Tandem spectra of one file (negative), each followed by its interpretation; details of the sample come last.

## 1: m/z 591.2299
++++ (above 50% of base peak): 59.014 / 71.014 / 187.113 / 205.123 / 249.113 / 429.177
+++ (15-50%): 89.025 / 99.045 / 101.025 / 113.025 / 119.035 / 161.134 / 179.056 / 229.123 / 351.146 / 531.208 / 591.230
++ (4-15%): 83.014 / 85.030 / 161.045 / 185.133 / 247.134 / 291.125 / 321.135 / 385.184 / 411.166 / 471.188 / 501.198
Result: Ion formula C26H39O15-; adduct and structure open. (p = 0.99). CE 27.5.
Peak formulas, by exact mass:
59.014: C2H3O2-
71.014: C3H3O2-
83.014: C4H3O2-
85.030: C4H5O2-
89.025: C3H5O3-
99.045: C5H7O2-
101.025: C4H5O3-
113.025: C5H5O3-
119.035: C4H7O4-
161.045: C6H9O5-
161.134: C12H17-
179.056: C6H11O6-
185.133: C14H17-
187.113: C13H15O-
205.123: C13H17O2-
229.123: C15H17O2-
247.134: C15H19O3-
249.113: C14H17O4-
291.125: C16H19O5-
321.135: C17H21O6-
351.146: C18H23O7-
411.166: C20H27O9-
429.177: C20H29O10-
471.188: C22H31O11-
501.198: C23H33O12- loss of C3H6O3
531.208: C24H35O13- loss of C2H4O2
591.230: precursor

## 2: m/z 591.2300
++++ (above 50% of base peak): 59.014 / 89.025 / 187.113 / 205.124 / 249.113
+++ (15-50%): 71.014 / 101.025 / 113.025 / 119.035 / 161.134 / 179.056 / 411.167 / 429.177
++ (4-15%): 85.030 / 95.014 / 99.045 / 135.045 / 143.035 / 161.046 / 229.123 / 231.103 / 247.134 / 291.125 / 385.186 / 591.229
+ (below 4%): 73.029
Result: Ion formula C26H39O15-; adduct and structure open. (p = 0.99). CE 27.5.
Peak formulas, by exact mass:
59.014: C2H3O2-
71.014: C3H3O2-
85.030: C4H5O2-
89.025: C3H5O3-
95.014: C5H3O2-
99.045: C5H7O2-
101.025: C4H5O3-
113.025: C5H5O3-
119.035: C4H7O4-
135.045: C8H7O2-
143.035: C6H7O4-
161.046: C6H9O5-
161.134: C12H17-
179.056: C6H11O6-
187.113: C13H15O-
205.124: C13H17O2-
229.123: C15H17O2-
231.103: C14H15O3-
247.134: C15H19O3-
249.113: C14H17O4-
291.125: C16H19O5-
411.167: C20H27O9-
429.177: C20H29O10-
591.229: precursor

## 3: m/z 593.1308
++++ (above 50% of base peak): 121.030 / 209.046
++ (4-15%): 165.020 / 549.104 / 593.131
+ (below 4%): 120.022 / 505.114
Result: Likely formula C30H26O13 ([M-H]-, ion C30H25O13-). (p = 0.93). CE 27.5.
Ranked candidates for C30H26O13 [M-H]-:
O=C(O)c1ccc(C(=O)OCCOC(=O)c2ccc(C(=O)OCCOC(=O)c3ccc(C(=O)OCCO)cc3)cc2)cc1 0.29
something else 0.71
Peak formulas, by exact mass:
121.030: C7H5O2-
165.020: C8H5O4-
209.046: C10H9O5-
549.104: C28H21O12- loss of C2H4O
593.131: precursor

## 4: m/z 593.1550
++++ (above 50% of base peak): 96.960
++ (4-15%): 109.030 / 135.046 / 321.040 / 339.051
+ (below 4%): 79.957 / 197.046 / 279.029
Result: Not annotated. CE 27.5.

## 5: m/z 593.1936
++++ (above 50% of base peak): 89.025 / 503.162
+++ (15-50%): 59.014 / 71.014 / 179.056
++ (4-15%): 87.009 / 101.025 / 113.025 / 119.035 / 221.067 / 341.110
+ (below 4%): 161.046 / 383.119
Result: Ion formula C21H37O19-; adduct and structure open. (p = 0.99). CE 27.5.
Peak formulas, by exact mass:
59.014: C2H3O2-
71.014: C3H3O2-
87.009: C3H3O3-
89.025: C3H5O3-
101.025: C4H5O3-
113.025: C5H5O3-
119.035: C4H7O4-
179.056: C6H11O6-
221.067: C8H13O7-
341.110: C12H21O11-
503.162: C18H31O16- loss of C3H6O3

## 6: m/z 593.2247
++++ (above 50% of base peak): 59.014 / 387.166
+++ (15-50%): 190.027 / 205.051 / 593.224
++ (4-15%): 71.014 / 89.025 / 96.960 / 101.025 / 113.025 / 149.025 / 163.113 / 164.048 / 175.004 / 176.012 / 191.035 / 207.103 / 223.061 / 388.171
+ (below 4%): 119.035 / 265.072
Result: Ion formula C29H37O13-; adduct and structure open. (p = 1.00). CE 27.5.
Peak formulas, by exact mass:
59.014: C2H3O2-
71.014: C3H3O2-
89.025: C3H5O3-
101.025: C4H5O3-
113.025: C5H5O3-
149.025: C8H5O3-
163.113: C11H15O-
190.027: C10H6O4-•
191.035: C10H7O4-
205.051: C11H9O4-
207.103: C12H15O3-
223.061: C11H11O5-
387.166: C18H27O9-
593.224: precursor

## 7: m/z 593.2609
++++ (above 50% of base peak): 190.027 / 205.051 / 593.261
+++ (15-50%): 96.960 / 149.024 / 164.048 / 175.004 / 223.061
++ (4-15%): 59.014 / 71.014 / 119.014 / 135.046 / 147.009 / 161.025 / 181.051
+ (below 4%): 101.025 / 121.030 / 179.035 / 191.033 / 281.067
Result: Likely formula C30H42O12 ([M-H]-, ion C30H41O12-). (p = 0.98). CE 27.5.
Peak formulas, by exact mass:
59.014: C2H3O2-
71.014: C3H3O2-
135.046: C8H7O2-
149.024: C8H5O3-
161.025: C9H5O3-
164.048: C9H8O3-•
181.051: C9H9O4-
190.027: C10H6O4-•
205.051: C11H9O4-
223.061: C11H11O5-
593.261: precursor

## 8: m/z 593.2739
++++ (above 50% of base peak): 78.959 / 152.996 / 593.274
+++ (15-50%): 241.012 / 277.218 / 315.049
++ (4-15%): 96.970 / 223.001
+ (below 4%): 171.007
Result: [M-H]- of LPI 18:3, C27H47O12P (rule-based lipid annotation). Double-bond position and branching are not determined. CE 27.5.
Peak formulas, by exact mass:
78.959: O3P-
96.970: H2O4P-
152.996: C3H6O5P-
223.001: C6H8O7P-
241.012: C6H10O8P-
277.218: C18H29O2-
315.049: C9H16O10P-
593.274: precursor

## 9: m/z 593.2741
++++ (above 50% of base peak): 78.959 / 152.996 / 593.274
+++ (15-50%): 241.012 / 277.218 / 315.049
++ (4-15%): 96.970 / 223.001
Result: Level 3: LPI 18:3 | C27H47O12P | [M-H]-. CE 27.5.
Peak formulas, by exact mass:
78.959: O3P-
96.970: H2O4P-
152.996: C3H6O5P-
223.001: C6H8O7P-
241.012: C6H10O8P-
277.218: C18H29O2-
315.049: C9H16O10P-
593.274: precursor

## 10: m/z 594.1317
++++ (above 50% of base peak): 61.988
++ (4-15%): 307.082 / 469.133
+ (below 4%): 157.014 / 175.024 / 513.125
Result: Unknown. CE 27.5.

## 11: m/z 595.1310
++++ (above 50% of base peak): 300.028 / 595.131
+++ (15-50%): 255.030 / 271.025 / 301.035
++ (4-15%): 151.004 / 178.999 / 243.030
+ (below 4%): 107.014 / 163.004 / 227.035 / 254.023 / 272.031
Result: Likely formula C26H28O16 ([M-H]-, ion C26H27O16-). Class: Flavonoids. (p = 0.99). CE 27.5.
Ranked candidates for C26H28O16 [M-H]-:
Quercetin 3-sambubioside, O=c1c(OC2OC(CO)C(O)C(O)C2OC2OCC(O)C(O)C2O)c(-c2ccc(O)c(O)c2)oc2cc(O)cc(O)c12 0.20
O=c1c(OC2OC(CO)C(O)C(O)C2OC2OC(CO)C(O)C2O)c(-c2ccc(O)c(O)c2)oc2cc(O)cc(O)c12 0.10
O=c1c(OC2OC(CO)C(O)C2OC2OC(CO)C(O)C(O)C2O)c(-c2ccc(O)c(O)c2)oc2cc(O)cc(O)c12 0.04
something else 0.66
Peak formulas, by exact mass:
243.030: C13H7O5-
300.028: C15H8O7-•
301.035: C15H9O7-
595.131: precursor

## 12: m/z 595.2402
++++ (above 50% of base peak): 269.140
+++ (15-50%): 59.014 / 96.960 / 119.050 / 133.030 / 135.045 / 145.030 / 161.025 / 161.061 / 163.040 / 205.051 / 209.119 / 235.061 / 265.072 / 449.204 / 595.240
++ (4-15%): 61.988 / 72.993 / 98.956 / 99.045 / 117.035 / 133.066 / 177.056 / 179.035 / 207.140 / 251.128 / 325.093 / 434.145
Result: Likely formula C29H40O13 ([M-H]-, ion C29H39O13-). (p = 0.97). CE 27.5.
Peak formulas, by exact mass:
59.014: C2H3O2-
72.993: C2HO3-
99.045: C5H7O2-
117.035: C8H5O-
119.050: C8H7O-
133.030: C8H5O2-
133.066: C9H9O-
135.045: C8H7O2-
145.030: C9H5O2-
161.025: C9H5O3-
161.061: C10H9O2-
163.040: C9H7O3-
177.056: C10H9O3-
179.035: C9H7O4-
205.051: C11H9O4-
207.140: C13H19O2-
209.119: C12H17O3-
235.061: C12H11O5-
251.128: C14H19O4-
265.072: C13H13O6-
269.140: C14H21O5-
325.093: C15H17O8-
449.204: C20H33O11-
595.240: precursor

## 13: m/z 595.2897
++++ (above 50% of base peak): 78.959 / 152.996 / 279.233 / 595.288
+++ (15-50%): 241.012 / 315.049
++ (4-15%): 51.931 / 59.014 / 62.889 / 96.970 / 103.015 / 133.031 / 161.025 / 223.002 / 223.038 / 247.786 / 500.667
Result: lysophosphatidylinositol; LPI 18:2; C27H49O12P; [M-H]-. Double-bond position and branching are not determined. CE 27.5.
Peak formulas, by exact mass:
59.014: C2H3O2-
78.959: O3P-
96.970: H2O4P-
133.031: C8H5O2-
152.996: C3H6O5P-
161.025: C9H5O3-
223.002: C6H8O7P-
223.038: C7H12O6P-
241.012: C6H10O8P-
279.233: C18H31O2-
315.049: C9H16O10P-
595.288: precursor

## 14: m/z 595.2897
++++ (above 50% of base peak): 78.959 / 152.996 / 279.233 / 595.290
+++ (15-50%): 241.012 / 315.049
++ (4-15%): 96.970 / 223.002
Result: Lipid: LPI 18:2 (C27H49O12P, [M-H]-). CE 27.5.
Peak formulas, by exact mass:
78.959: O3P-
96.970: H2O4P-
152.996: C3H6O5P-
223.002: C6H8O7P-
241.012: C6H10O8P-
279.233: C18H31O2-
315.049: C9H16O10P-
595.290: precursor

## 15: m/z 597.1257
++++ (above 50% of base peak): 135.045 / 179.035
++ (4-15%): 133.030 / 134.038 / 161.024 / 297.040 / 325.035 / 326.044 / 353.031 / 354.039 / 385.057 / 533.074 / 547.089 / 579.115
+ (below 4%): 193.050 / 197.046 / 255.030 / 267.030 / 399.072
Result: Likely formula C29H26O14 ([M-H]-, ion C29H25O14-). (p = 0.97). CE 27.5.
Peak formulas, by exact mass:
133.030: C8H5O2-
135.045: C8H7O2-
161.024: C9H5O3-
179.035: C9H7O4-
297.040: C16H9O6-
325.035: C17H9O7-
385.057: C19H13O9-
533.074: C27H17O12- loss of C2H8O2
547.089: C28H19O12- loss of CH6O2
579.115: C29H23O13- loss of H2O

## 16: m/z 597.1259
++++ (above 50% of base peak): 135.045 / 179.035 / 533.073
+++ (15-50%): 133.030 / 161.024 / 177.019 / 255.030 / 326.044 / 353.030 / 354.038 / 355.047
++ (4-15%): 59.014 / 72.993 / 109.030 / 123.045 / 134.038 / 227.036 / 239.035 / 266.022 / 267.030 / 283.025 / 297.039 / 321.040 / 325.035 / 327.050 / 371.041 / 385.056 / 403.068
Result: Likely formula C29H26O14 ([M-H]-, ion C29H25O14-). (p = 0.97). CE 27.5.
Peak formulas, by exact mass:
59.014: C2H3O2-
72.993: C2HO3-
109.030: C6H5O2-
123.045: C7H7O2-
133.030: C8H5O2-
134.038: C8H6O2-•
135.045: C8H7O2-
161.024: C9H5O3-
177.019: C9H5O4-
179.035: C9H7O4-
227.036: C13H7O4-
325.035: C17H9O7-
326.044: C17H10O7-•
354.038: C18H10O8-•
355.047: C18H11O8-
371.041: C18H11O9-
403.068: C19H15O10-
533.073: C27H17O12- loss of C2H8O2

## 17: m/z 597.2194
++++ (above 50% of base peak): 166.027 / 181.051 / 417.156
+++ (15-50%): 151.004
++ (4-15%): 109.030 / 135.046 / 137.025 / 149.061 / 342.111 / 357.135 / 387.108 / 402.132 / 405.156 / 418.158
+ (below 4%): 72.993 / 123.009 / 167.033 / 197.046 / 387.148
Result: Likely formula C28H38O14 ([M-H]-, ion C28H37O14-). Class: Lignan glycosides. (p = 0.94). CE 27.5.
Peak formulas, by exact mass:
109.030: C6H5O2-
135.046: C8H7O2-
137.025: C7H5O3-
149.061: C9H9O2-
166.027: C8H6O4-•
181.051: C9H9O4-
357.135: C20H21O6-
387.108: C20H19O8-
405.156: C21H25O8-
417.156: C22H25O8-

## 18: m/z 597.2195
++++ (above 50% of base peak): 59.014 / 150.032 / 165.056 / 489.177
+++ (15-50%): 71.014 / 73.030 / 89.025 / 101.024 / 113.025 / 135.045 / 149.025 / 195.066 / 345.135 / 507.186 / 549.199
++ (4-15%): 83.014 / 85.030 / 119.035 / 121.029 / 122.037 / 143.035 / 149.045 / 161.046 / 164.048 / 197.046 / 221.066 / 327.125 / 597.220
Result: Likely formula C28H38O14 ([M-H]-, ion C28H37O14-). (p = 0.97). CE 27.5.
Peak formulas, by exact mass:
59.014: C2H3O2-
71.014: C3H3O2-
73.030: C3H5O2-
83.014: C4H3O2-
85.030: C4H5O2-
89.025: C3H5O3-
101.024: C4H5O3-
113.025: C5H5O3-
119.035: C4H7O4-
121.029: C7H5O2-
135.045: C8H7O2-
143.035: C6H7O4-
149.025: C8H5O3-
149.045: C5H9O5-
150.032: C8H6O3-•
161.046: C6H9O5-
165.056: C9H9O3-
195.066: C10H11O4-
197.046: C9H9O5-
221.066: C8H13O7-
327.125: C19H19O5-
345.135: C19H21O6-
489.177: C25H29O10-
549.199: C27H33O12- loss of CH4O2
597.220: precursor

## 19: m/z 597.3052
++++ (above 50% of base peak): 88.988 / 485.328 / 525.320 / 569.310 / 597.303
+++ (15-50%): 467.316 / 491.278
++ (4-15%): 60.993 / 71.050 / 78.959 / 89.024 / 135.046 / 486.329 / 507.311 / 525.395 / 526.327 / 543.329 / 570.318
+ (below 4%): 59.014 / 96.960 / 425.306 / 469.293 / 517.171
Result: No confident match or formula. CE 27.5.

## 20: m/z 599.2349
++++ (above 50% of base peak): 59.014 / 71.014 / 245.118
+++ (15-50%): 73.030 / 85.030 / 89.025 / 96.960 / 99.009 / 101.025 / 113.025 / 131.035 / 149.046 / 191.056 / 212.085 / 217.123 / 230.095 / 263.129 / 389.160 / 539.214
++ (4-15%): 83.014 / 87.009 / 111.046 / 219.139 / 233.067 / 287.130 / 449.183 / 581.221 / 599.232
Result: Ion formula C28H39O14-; adduct and structure open. (p = 0.96). CE 27.5.
Peak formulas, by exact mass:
59.014: C2H3O2-
71.014: C3H3O2-
73.030: C3H5O2-
83.014: C4H3O2-
85.030: C4H5O2-
87.009: C3H3O3-
89.025: C3H5O3-
99.009: C4H3O3-
101.025: C4H5O3-
111.046: C6H7O2-
113.025: C5H5O3-
131.035: C5H7O4-
149.046: C5H9O5-
191.056: C7H11O6-
212.085: C14H12O2-•
217.123: C14H17O2-
219.139: C14H19O2-
230.095: C14H14O3-•
233.067: C9H13O7-
245.118: C15H17O3-
263.129: C15H19O4-
287.130: C17H19O4-
389.160: C21H25O7-
449.183: C23H29O9-
539.214: C26H35O12- loss of C2H4O2
599.232: precursor

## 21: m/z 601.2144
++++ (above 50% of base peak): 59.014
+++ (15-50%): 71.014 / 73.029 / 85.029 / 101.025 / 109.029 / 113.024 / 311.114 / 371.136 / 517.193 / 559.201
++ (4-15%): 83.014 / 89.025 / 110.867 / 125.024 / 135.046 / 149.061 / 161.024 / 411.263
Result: Ion formula C27H37O15-; adduct and structure open. (p = 0.99). CE 27.5.
Peak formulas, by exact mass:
59.014: C2H3O2-
71.014: C3H3O2-
73.029: C3H5O2-
83.014: C4H3O2-
85.029: C4H5O2-
89.025: C3H5O3-
101.025: C4H5O3-
109.029: C6H5O2-
113.024: C5H5O3-
125.024: C6H5O3-
135.046: C8H7O2-
149.061: C9H9O2-
161.024: C9H5O3-
311.114: C15H19O7-
371.136: C17H23O9-
517.193: C23H33O13- loss of C4H4O2

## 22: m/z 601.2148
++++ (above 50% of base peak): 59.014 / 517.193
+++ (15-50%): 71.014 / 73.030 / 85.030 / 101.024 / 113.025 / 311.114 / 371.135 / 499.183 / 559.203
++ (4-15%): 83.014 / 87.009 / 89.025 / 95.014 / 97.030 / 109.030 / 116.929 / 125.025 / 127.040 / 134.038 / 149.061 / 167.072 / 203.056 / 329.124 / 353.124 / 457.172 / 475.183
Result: Likely formula C27H38O15 ([M-H]-, ion C27H37O15-). (p = 0.99). CE 27.5.
Peak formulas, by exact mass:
59.014: C2H3O2-
71.014: C3H3O2-
73.030: C3H5O2-
83.014: C4H3O2-
85.030: C4H5O2-
87.009: C3H3O3-
89.025: C3H5O3-
95.014: C5H3O2-
97.030: C5H5O2-
101.024: C4H5O3-
109.030: C6H5O2-
113.025: C5H5O3-
125.025: C6H5O3-
127.040: C6H7O3-
134.038: C8H6O2-•
149.061: C9H9O2-
167.072: C9H11O3-
203.056: C8H11O6-
311.114: C15H19O7-
329.124: C15H21O8-
353.124: C17H21O8-
371.135: C17H23O9-
457.172: C21H29O11-
475.183: C21H31O12-
499.183: C23H31O12-
517.193: C23H33O13- loss of C4H4O2
559.203: C25H35O14- loss of C2H2O
